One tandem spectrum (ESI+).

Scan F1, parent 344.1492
* 150.0299,7
* 155.0858,6 C12H11+
* 178.0493,11 C9H8NO3+
* 184.1143,7
* 188.0659,7
* 196.0723,9
* 200.0742,21
* 201.0733,8
* 202.1051,7
* 212.0704,7 C13H10NO2+
* 214.0819,12
* 221.0387,6
* 224.0735,7
* 224.1151,6
* 225.0796,10 C14H11NO2+•
* 226.0835,21 C11H14O5+•
* 228.1077,14
* 232.0616,7 C12H10NO4+
* 238.0424,7
* 238.0864,18 C15H12NO2+
* 240.1022,56 C15H14NO2+
* 242.0805,35 C14H12NO3+
* 242.1223,14
* 243.0793,9
* 252.1031,7 C16H14NO2+
* 253.0755,6
* 254.0812,15 C15H12NO3+
* 266.1161,100 C14H18O5+•
* 267.1198,23
* 282.1076,27
* 290.0905,8
* 299.1509,11 C18H21NO3+•
* 308.1253,66
* 309.1299,7
* 318.0565,6
* 327.1526,8
Identity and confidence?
The ion is C19H22NO5+. Retention 3.6 min.

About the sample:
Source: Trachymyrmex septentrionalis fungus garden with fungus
Acquired on: maXis
This injection: extract: dichloromethane-methanol 2:1; strain: JKS1884; method: C18 reverse phase, ESI positive, maXis Q-TOF; material: fungus garden
Data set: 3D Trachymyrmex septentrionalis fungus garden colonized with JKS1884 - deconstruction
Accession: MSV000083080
